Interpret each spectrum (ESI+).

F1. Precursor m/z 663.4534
strong (>30%): 383.140 [C22H24O4P+] 439.203 [C26H32O4P+] 495.266 [C30H40O4P+] 551.328 [C34H48O4P+] 607.391 [C38H56O4P+] 663.448 [precursor]
medium (5-30%): 57.070 327.078
[M+H]+ of C42H63O4P. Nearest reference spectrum Tris(2,4-di-tert-butylphenyl)phosphate, CC(C)(C)c1ccc(OP(=O)(Oc2ccc(C(C)(C)C)cc2C(C)(C)C)Oc2ccc(C(C)(C)C)cc2C(C)(C)C)c(C(C)(C)C)c1; the fit is partial, so an isomer is as likely. Compound class: Organic acids and derivatives / Organic phosphoric acids and derivatives. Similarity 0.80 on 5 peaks.

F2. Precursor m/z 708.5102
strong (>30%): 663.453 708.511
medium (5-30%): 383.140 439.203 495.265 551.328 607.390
No confident match or formula.

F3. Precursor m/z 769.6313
strong (>30%): 769.632 [precursor]
medium (5-30%): 515.407 [C31H56NaO4+]
weak (<5%): 57.070 [C4H9+] 67.054 [C5H7+] 69.070 [C5H9+] 71.086 [C5H11+] 81.070 [C6H9+] 83.086 [C6H11+] 95.086 [C7H11+] 493.424
Ion C47H86NaO6+, likely [M+Na]+ of C47H86O6; structure open. Class: Glycerolipids. (p = 0.99).

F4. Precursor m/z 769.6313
strong (>30%): 769.631 [precursor]
weak (<5%): 57.070 [C4H9+] 67.054 [C5H7+] 69.070 [C5H9+] 71.086 [C5H11+] 81.070 [C6H9+] 83.086 [C6H11+] 95.086 [C7H11+] 493.425 [C31H57O4+] 515.407 [C31H56NaO4+]
Ion C47H86NaO6+, likely [M+Na]+ of C47H86O6; structure open. Class: Glycerolipids. (p = 0.99).

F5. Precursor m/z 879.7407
strong (>30%): 879.741 [precursor]
weak (<5%): 121.101 [C9H13+] 575.504 [C37H67O4+] 597.484 [C37H66NaO4+] 625.516 [C39H70NaO4+]
Ion C55H100NaO6+, likely [M+Na]+ of C55H100O6; structure open. Class: Glycerolipids. (p = 1.00).

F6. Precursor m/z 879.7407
strong (>30%): 879.741 [precursor]
weak (<5%): 121.101 [C9H13+] 135.117 [C10H15+] 597.485 [C37H66NaO4+] 625.517
Ion C55H100NaO6+, likely [M+Na]+ of C55H100O6; structure open. Class: Glycerolipids. (p = 1.00).

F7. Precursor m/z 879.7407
strong (>30%): 879.741 [precursor]
weak (<5%): 121.101 [C9H13+] 135.117 [C10H15+] 575.504 [C37H67O4+] 597.484 [C37H66NaO4+] 625.517 [C39H70NaO4+]
Ion C55H100NaO6+, likely [M+Na]+ of C55H100O6; structure open. (p = 1.00).

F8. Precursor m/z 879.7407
strong (>30%): 879.741 [precursor]
weak (<5%): 121.101 [C9H13+] 135.117 [C10H15+] 597.485 [C37H66NaO4+] 625.516 [C39H70NaO4+]
Ion C55H100NaO6+, likely [M+Na]+ of C55H100O6; structure open. Class: Glycerolipids. (p = 1.00).

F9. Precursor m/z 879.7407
strong (>30%): 879.741 [precursor]
weak (<5%): 121.101 [C9H13+] 575.505 [C37H67O4+] 597.484 [C37H66NaO4+] 625.517
Ion C55H100NaO6+, likely [M+Na]+ of C55H100O6; structure open. Class: Glycerolipids. (p = 1.00).

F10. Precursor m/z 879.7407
strong (>30%): 879.741 [precursor]
weak (<5%): 67.054 [C5H7+] 69.070 [C5H9+] 81.070 [C6H9+] 83.085 [C6H11+] 95.086 [C7H11+] 121.101 [C9H13+] 575.504 [C37H67O4+] 597.485 [C37H66NaO4+] 625.517
Ion C55H100NaO6+, likely [M+Na]+ of C55H100O6; structure open. Class: Glycerolipids. (p = 0.98).

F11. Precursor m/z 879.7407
strong (>30%): 879.741 [precursor]
weak (<5%): 67.054 [C5H7+] 69.070 [C5H9+] 81.070 [C6H9+] 83.086 [C6H11+] 95.085 [C7H11+] 97.101 [C7H13+] 121.101 [C9H13+] 597.485 [C37H66NaO4+] 625.517
Ion C55H100NaO6+, likely [M+Na]+ of C55H100O6; structure open. Class: Glycerolipids. (p = 0.97).

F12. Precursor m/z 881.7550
strong (>30%): 881.755 [precursor]
weak (<5%): 67.054 [C5H7+] 69.070 [C5H9+] 81.070 [C6H9+] 83.086 [C6H11+] 95.086 [C7H11+] 97.101 [C7H13+] 597.484 [C37H66NaO4+] 599.499 [C37H68NaO4+] 627.531 [C39H72NaO4+]
Ion C55H102NaO6+, likely [M+Na]+ of C55H102O6; structure open. Class: Glycerolipids. (p = 0.90).
